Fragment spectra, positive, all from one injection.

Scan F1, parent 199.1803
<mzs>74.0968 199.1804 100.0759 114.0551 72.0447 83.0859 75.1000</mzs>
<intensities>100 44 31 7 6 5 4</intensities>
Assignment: Peaks explained: 100.0759 C5H10NO+, 74.0968 C4H12N+, 72.0447 C3H6NO+. Ion C11H23N2O+, likely [M+H]+ of C11H22N2O; structure open. Eluted at 12.1 min.
Structure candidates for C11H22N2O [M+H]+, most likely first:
- 0.20 3-cyclohexyl-1,1-diethylurea, CCN(CC)C(=O)NC1CCCCC1
- 0.80 not listed

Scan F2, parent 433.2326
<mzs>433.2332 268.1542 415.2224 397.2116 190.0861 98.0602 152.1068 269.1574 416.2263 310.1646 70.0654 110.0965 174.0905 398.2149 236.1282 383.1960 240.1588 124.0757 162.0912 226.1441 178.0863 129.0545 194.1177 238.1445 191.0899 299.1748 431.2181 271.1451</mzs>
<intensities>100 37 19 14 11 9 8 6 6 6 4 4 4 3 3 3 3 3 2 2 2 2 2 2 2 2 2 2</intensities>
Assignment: Ion C23H33N2O6+, likely [M+H]+ of C23H32N2O6; structure open. Likely class: Indoles and derivatives. Eluted at 12.2 min.
Structure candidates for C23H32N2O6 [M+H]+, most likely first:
- 0.18 CCC1CN2CCC3(O)c4c(cccc4OC)NC3(O)C2CC1C(=COC)C(=O)OC
- 0.82 not listed

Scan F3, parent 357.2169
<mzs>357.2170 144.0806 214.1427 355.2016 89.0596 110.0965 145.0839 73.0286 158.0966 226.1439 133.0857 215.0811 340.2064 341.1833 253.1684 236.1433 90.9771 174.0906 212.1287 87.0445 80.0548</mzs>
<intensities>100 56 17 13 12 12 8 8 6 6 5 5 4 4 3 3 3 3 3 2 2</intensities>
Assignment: Ion C21H29N2O3+, likely [M+H]+ of C21H28N2O3; structure open. Eluted at 12.2 min.
Structure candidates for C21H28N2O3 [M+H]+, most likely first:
- 0.50 CCC1CN2CCc3c([nH]c4ccccc34)C2CC1C(CO)C(=O)OC
- 0.50 not listed

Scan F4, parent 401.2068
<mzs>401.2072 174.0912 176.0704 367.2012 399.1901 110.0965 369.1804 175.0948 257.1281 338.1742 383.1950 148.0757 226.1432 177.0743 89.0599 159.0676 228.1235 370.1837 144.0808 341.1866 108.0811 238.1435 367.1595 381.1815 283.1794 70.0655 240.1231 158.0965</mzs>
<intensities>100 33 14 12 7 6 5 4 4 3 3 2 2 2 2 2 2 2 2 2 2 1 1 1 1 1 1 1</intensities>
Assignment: Ion C22H29N2O5+, likely [M+H]+ of C22H28N2O5; structure open. Eluted at 12.2 min.

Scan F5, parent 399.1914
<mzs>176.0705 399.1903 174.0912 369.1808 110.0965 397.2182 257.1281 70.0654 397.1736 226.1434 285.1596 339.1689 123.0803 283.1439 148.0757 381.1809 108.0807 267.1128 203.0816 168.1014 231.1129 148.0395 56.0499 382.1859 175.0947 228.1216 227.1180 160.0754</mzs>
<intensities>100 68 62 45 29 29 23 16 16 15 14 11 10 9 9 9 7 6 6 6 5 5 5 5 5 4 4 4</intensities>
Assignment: Assigned ions: 369.1808 C21H25N2O4+, 176.0705 C10H10NO2+, 174.0912 C11H12NO+, 110.0965 C7H12N+. Ion C22H27N2O5+, likely [M+H]+ of C22H26N2O5; structure open. Eluted at 12.1 min.

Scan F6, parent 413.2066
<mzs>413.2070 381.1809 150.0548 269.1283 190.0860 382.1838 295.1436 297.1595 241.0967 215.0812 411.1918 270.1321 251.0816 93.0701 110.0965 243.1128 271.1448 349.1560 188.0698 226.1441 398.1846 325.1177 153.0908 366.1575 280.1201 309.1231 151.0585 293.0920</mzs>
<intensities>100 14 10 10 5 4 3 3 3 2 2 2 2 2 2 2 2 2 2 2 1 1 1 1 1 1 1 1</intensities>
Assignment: Fragment formulas: 381.1809 C22H25N2O4+, 150.0548 C8H8NO2+. Ion C23H29N2O5+, likely [M+H]+ of C23H28N2O5; structure open. Eluted at 12.3 min.

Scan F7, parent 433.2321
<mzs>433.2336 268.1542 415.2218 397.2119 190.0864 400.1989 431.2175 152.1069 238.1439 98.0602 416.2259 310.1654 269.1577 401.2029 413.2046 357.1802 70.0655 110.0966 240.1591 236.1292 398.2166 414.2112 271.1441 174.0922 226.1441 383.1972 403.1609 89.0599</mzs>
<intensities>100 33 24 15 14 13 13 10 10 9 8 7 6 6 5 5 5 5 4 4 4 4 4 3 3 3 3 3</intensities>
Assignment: Ion C23H33N2O6+, likely [M+H]+ of C23H32N2O6; structure open. Likely class: Indoles and derivatives. Eluted at 12.3 min.
Structure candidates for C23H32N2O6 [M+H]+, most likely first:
- 0.18 CCC1CN2CCC3(O)c4c(cccc4OC)NC3(O)C2CC1C(=COC)C(=O)OC
- 0.82 not listed

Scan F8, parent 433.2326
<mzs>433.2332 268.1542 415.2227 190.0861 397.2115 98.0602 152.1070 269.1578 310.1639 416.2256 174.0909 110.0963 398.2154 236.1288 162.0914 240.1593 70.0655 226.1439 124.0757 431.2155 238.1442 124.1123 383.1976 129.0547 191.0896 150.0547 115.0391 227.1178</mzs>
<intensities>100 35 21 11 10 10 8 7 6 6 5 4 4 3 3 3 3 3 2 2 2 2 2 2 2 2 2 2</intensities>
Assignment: Main product ions: 415.2227 C23H31N2O5+, 268.1542 C14H22NO4+. Ion C23H33N2O6+, likely [M+H]+ of C23H32N2O6; structure open. Likely class: Indoles and derivatives. Eluted at 12.2 min.
Structure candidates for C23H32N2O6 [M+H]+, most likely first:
- 0.18 CCC1CN2CCC3(O)c4c(cccc4OC)NC3(O)C2CC1C(=COC)C(=O)OC
- 0.82 not listed

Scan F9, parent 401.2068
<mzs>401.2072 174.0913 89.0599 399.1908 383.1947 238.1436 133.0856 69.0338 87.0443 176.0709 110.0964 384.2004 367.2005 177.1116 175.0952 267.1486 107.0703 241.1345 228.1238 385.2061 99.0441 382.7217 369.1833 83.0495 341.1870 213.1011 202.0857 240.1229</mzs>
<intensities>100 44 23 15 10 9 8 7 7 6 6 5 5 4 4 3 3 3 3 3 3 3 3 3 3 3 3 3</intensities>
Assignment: Main product ions: 383.1947 C22H27N2O4+, 174.0913 C11H12NO+. Ion C22H29N2O5+, likely [M+H]+ of C22H28N2O5; structure open. Eluted at 12.3 min.
Structure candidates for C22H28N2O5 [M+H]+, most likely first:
- 0.08 Reserpic acid, COc1ccc2c3c([nH]c2c1)C1CC2C(CC(O)C(OC)C2C(=O)O)CN1CC3
- 0.03 CCC1CN2CCc3c([nH]c4cccc(OC)c34)C2CC1C(C(=O)O)C(=O)OC
- 0.89 not listed

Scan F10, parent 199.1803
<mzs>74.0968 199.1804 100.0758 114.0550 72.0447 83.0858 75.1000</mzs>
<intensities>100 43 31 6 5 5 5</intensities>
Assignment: Assigned ions: 100.0758 C5H10NO+, 74.0968 C4H12N+, 72.0447 C3H6NO+. Ion C11H23N2O+, likely [M+H]+ of C11H22N2O; structure open. Eluted at 12.3 min.
Structure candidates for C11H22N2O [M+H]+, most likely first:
- 0.20 3-cyclohexyl-1,1-diethylurea, CCN(CC)C(=O)NC1CCCCC1
- 0.80 not listed

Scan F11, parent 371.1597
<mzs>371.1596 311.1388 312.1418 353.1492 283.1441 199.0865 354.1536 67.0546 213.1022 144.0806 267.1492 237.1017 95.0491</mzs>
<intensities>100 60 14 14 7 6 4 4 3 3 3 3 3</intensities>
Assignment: Best ion formula, uncertain: C20H23N2O5+. Eluted at 12.3 min.

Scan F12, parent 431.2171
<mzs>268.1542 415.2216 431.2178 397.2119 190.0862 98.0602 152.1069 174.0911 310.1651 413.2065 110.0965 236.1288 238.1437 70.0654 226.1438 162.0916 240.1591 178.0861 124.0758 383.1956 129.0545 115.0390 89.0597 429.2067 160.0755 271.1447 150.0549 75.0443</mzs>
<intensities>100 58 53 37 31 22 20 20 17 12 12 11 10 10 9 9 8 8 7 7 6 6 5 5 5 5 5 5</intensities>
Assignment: Ion C23H31N2O6+, likely [M+H]+ of C23H30N2O6; structure open. Eluted at 12.2 min.

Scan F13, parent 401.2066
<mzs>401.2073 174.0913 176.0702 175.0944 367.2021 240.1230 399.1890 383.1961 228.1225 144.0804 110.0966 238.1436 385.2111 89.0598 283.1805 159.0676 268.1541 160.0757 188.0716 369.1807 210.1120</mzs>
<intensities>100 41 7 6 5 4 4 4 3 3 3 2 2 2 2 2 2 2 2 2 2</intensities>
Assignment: Ion C22H29N2O5+, likely [M+H]+ of C22H28N2O5; structure open. Eluted at 12.2 min.

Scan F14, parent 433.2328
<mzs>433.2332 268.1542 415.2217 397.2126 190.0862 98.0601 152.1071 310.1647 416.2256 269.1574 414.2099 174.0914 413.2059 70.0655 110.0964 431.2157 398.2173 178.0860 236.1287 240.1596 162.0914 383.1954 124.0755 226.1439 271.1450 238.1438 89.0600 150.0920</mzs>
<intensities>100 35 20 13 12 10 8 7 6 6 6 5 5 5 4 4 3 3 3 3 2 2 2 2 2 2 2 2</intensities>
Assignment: Fragments: 415.2217 C23H31N2O5+, 268.1542 C14H22NO4+. Ion C23H33N2O6+, likely [M+H]+ of C23H32N2O6; structure open. Eluted at 12.3 min.
Structure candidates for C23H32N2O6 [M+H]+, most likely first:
- 0.18 CCC1CN2CCC3(O)c4c(cccc4OC)NC3(O)C2CC1C(=COC)C(=O)OC
- 0.82 not listed

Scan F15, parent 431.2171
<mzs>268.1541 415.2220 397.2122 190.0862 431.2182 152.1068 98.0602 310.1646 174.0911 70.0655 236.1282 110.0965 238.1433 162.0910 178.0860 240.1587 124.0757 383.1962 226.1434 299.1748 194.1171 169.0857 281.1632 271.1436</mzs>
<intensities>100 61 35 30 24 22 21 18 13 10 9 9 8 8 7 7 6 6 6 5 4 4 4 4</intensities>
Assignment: Ion C23H31N2O6+, likely [M+H]+ of C23H30N2O6; structure open. Eluted at 12.2 min.

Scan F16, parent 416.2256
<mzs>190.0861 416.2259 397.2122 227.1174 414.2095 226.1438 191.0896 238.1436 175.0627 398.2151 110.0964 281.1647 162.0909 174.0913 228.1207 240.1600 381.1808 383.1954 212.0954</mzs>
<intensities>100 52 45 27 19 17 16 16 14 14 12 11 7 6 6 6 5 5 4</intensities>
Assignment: Unassigned. Eluted at 12.2 min.

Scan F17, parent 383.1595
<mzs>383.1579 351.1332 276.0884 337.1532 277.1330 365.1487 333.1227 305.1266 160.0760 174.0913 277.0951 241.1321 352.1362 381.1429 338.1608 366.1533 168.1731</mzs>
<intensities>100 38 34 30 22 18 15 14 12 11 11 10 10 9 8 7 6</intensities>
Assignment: Peaks explained: 351.1332 C20H19N2O4+, 337.1532 C20H21N2O3+, 277.1330 C18H17N2O+, 276.0884 C14H14NO5+. Best ion formula, uncertain: C21H23N2O5+. Eluted at 12.3 min.

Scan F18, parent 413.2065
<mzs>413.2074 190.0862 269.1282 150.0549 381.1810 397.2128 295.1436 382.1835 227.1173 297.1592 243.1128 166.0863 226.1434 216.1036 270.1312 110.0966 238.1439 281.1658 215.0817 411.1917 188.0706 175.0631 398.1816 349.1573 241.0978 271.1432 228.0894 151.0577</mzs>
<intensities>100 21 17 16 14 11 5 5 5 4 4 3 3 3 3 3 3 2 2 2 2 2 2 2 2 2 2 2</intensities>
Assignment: Ion C23H29N2O5+, likely [M+H]+ of C23H28N2O5; structure open. Eluted at 12.1 min.

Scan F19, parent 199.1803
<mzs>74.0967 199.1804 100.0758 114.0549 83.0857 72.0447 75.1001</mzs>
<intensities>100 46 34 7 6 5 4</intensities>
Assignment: Fragments: 100.0758 C5H10NO+, 83.0857 C6H11+, 74.0967 C4H12N+, 72.0447 C3H6NO+. Ion C11H23N2O+, likely [M+H]+ of C11H22N2O; structure open. Likely class: Organic carbonic acids and derivatives. Eluted at 12.2 min.
Structure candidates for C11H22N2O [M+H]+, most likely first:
- 0.20 3-cyclohexyl-1,1-diethylurea, CCN(CC)C(=O)NC1CCCCC1
- 0.80 not listed

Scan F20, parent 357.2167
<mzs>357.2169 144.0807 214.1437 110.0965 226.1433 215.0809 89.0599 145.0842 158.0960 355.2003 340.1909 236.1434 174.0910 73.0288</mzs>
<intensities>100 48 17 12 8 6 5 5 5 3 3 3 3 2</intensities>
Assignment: Fragments: 214.1437 C11H20NO3+, 144.0807 C10H10N+. Ion C21H29N2O3+, likely [M+H]+ of C21H28N2O3; structure open. Likely class: Corynanthean-type alkaloids. Eluted at 12.1 min.
Structure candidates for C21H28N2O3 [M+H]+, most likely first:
- 0.50 CCC1CN2CCc3c([nH]c4ccccc34)C2CC1C(CO)C(=O)OC
- 0.50 not listed

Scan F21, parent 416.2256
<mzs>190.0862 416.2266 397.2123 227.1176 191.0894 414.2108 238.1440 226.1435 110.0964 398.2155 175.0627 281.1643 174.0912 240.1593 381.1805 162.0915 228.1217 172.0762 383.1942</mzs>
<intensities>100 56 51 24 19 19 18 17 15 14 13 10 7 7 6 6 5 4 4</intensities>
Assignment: No confident match or formula. Eluted at 12.2 min.

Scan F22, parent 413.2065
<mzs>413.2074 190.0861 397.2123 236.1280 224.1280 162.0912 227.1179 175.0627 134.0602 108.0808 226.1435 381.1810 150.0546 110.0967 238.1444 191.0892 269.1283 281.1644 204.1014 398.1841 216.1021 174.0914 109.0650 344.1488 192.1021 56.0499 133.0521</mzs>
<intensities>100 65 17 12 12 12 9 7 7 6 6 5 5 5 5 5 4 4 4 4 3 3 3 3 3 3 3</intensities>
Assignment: Fragments: 236.1280 C13H18NO3+, 190.0861 C11H12NO2+. Ion C23H29N2O5+, likely [M+H]+ of C23H28N2O5; structure open. Eluted at 12.2 min.

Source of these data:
Source: Mitragyna speciosa
Mass spectrometer: Q Exactive Plus
Material: leaf
Strain: red vein
Method: positive mode, Q Exactive Plus
Data set: Mitragyna speciosa alkaloid fraction from MeOH crude extract
